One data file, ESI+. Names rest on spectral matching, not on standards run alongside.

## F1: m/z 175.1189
++++ >50%: 70.0654 [C4H8N+], 175.1189 [precursor], 116.0705 [C5H10NO2+ (CH5N3 lost)], 60.0560
+++ 15-50%: 159.0764, 113.0709 [C5H9N2O+ (CH6N2O lost)], 130.0974 [C5H12N3O+ (CH3NO lost)], 158.0924 [C6H12N3O2+ (NH3 lost)]
++ 4-15%: 72.0810 [C4H10N+], 115.0865 [C5H11N2O+ (CH4N2O lost)], 140.1068, 112.0868 [C5H10N3+ (CH5NO2 lost)], 114.0548, 101.0596, 112.0755
+ <4%: 84.0808, 157.1082 [C6H13N4O+ (H2O lost)], 112.1120
-> C6H14N4O2, [M+H]+: Arginine or an isomer (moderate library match). N=C(N)NCCCC(N)C(=O)O. Class: Organic acids and derivatives > Carboxylic acids and derivatives. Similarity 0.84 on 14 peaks. tR 0.3 min.

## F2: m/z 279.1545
++++ >50%: 84.0808 [C5H10N+], 128.0705 [C6H10NO2+]
+++ 15-50%: 130.0862 [C6H12NO2+], 262.1283 [C11H20NO6+ (NH3 lost)], 225.1233 [C11H17N2O3+ (3 H2O lost)], 279.1548 [precursor], 81.0336 [C5H5O+], 72.0810 [C4H10N+], 216.1230 [C10H18NO4+ (CH5NO2 lost)], 262.0922, 112.1120 [C7H14N+], 244.1180 [C11H18NO5+ (H2O + NH3 lost)], 129.1385 [C7H17N2+]
++ 4-15%: 180.0655 [C9H10NO3+ (C2H13NO3 lost)], 97.0283 [C5H5O2+], 148.1330 [C7H18NO2+], 243.1336 [C11H19N2O4+ (2 H2O lost)], 204.1229 [C9H18NO4+ (C2H5NO2 lost)]
-> C11H23N2O6+; most likely C11H22N2O6 as [M+H]+. No structure assigned. Class: Carboxylic acids and derivatives. tR 0.3 min.
Chance of each structure for C11H22N2O6 [M+H]+: NC(CCCCNCC(=O)C(O)C(O)CO)C(=O)O (0.39) | NC(CCCCNCC1(O)OCC(O)C1O)C(=O)O (0.17) | none of these (0.44)

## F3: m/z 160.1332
++++ >50%: 160.1332 [precursor]
+++ 15-50%: 101.0597 [C5H9O2+ (C3H9N lost)], 60.0812 [C3H10N+]
++ 4-15%: 55.0547 [C4H7+], 72.0810 [C4H10N+ (C4H8O2 lost)], 113.9636, 70.0654 [C4H8N+ (C4H10O2 lost)], 83.0492 [C5H7O+ (C3H11NO lost)], 128.0190, 131.9741, 133.0344, 113.0708
+ <4%: 146.0298, 60.0448 [C2H6NO+], 84.0808 [C5H10N+ (C3H8O2 lost)], 144.0656, 98.9754, 116.9858
-> Composition C8H18NO2+; not identified further. tR 0.3 min.

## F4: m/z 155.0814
++++ >50%: 137.0708 [C7H9N2O+ (H2O lost)], 95.0603 [C5H7N2+ (C2H4O2 lost)]
+++ 15-50%: 155.0814 [precursor], 110.0712
++ 4-15%: 100.0242, 109.0759 [C6H9N2+ (CH2O2 lost)], 113.9636, 118.0348, 138.0745
+ <4%: 131.9741, 72.9373, 84.9597, 131.0191, 90.9476, 56.9652, 119.0183, 142.0347, 128.0198
-> C7H11N2O2+; most likely C7H10N2O2 as [M+H]+. No structure assigned. tR 0.3 min.
Chance of each structure for C7H10N2O2 [M+H]+: 3-(1-methylimidazol-4-yl)propanoic acid, Cn1cnc(CCC(=O)O)c1 (0.10) | none of these (0.90)

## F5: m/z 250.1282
++++ >50%: 232.1178 [C10H18NO5+ (H2O lost)], 186.1124 [C9H16NO3+ (CH2O2 + H2O lost)]
+++ 15-50%: 214.1072 [C10H16NO4+ (2 H2O lost)], 204.1229 [C9H18NO4+ (CH2O2 lost)], 72.0810 [C4H10N+], 168.1019 [C9H14NO2+ (CH6O4 lost)]
++ 4-15%: 147.0137, 84.0808 [C5H10N+], 131.0576, 196.0966 [C10H14NO3+ (3 H2O lost)], 250.1283 [precursor], 189.0241, 134.0323, 118.0861 [C5H12NO2+], 150.0913 [C9H12NO+], 74.0603 [C3H8NO+], 143.0189, 130.0862 [C6H12NO2+]
-> C10H20NO6+; most likely C10H19NO6 as [M+H]+. No structure assigned. Class: Carboxylic acids and derivatives. tR 0.3 min.
Chance of each structure for C10H19NO6 [M+H]+: CC(C)C(NCC1(O)OCC(O)C1O)C(=O)O (in silico) (0.14) | CC(C)C(NCC(=O)C(O)C(O)CO)C(=O)O (0.13) | O=C(O)CCCCNCC1(O)OCC(O)C1O (0.04) | none of these (0.69)

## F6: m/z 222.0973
++++ >50%: 138.0549 [C7H8NO2+ (CH8O4 lost)]
+++ 15-50%: 126.0549 [C6H8NO2+ (C2H8O4 lost)], 204.0866 [C8H14NO5+ (H2O lost)], 186.0761 [C8H12NO4+ (2 H2O lost)], 144.0655 [C6H10NO3+ (C2H6O3 lost)], 168.0654 [C8H10NO3+ (3 H2O lost)], 158.0812 [C7H12NO3+ (CH2O2 + H2O lost)], 84.0445 [C4H6NO+], 74.0602 [C3H8NO+]
++ 4-15%: 189.0355, 140.0706 [C7H10NO2+ (CH6O4 lost)], 98.0600 [C5H8NO+], 199.0201, 60.0448 [C2H6NO+], 96.0443 [C5H6NO+], 204.1219, 131.0576, 123.0552
-> C8H16NO6+; most likely C8H15NO6 as [M+H]+. No structure assigned. Class: Organooxygen compounds. tR 0.3 min.
Chance of each structure for C8H15NO6 [M+H]+: N-Acetyl-D-Mannosamine, CC(=O)NC(C=O)C(O)C(O)C(O)CO (0.11) | N-acetylglucosamine, CC(=O)NC1C(O)OC(CO)C(O)C1O (0.10) | CN(C=O)C1C(O)OC(CO)C(O)C1O (0.04) | none of these (0.75)

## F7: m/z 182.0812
++++ >50%: 136.0757 [C8H10NO+ (CH2O2 lost)], 113.9636
+++ 15-50%: 131.9742, 165.0547 [C9H9O3+ (NH3 lost)], 123.0440 [C7H7O2+ (C2H5NO lost)], 159.0131, 119.0491 [C8H7O+ (CH5NO2 lost)], 147.0439 [C9H7O2+ (H2O + NH3 lost)], 159.9692
++ 4-15%: 141.9586, 84.0809 [C5H10N+ (C4H2O3 lost)], 72.9373, 91.0542 [C7H7+ (C2H5NO3 lost)], 182.0807 [precursor], 128.0191, 90.9476, 73.0286 [C3H5O2+], 130.9821
-> Composition C9H12NO3+; not identified further. Class: Carboxylic acids and derivatives. Possibly formed in the source. tR 0.3 min.

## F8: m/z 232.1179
++++ >50%: 72.0810 [C4H10N+], 186.1124 [C9H16NO3+ (CH2O2 lost)]
+++ 15-50%: 232.1196 [precursor], 214.1072 [C10H16NO4+ (H2O lost)], 84.0808 [C5H10N+], 168.1020 [C9H14NO2+ (CH2O2 + H2O lost)], 133.0606
++ 4-15%: 131.0576, 86.0965 [C5H12N+], 70.0654 [C4H8N+], 128.0707 [C6H10NO2+], 116.0704 [C5H10NO2+], 204.0177, 204.1230 [C9H18NO4+ (CO lost)], 173.0916, 115.0867, 84.9599, 191.0390
-> Composition C10H18NO5+; not identified further. tR 0.3 min.

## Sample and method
Sample origin: Rattus norvegicus
Mass spectrometer: maXis
Preparation in this study: Fecal pellets (50 mg) extracted in 50% MeOH with bead homogenization, lyophilized and resuspended. Kinetex C18 UHPLC with a water/acetonitrile formic acid gradient, positive ESI, data-dependent MS/MS.
Study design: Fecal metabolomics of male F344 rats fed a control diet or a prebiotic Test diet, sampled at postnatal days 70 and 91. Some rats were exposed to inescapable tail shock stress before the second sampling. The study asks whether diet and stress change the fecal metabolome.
Material: feces
Method: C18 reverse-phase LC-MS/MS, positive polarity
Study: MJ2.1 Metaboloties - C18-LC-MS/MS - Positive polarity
Tags: MJ2.1 metabolites
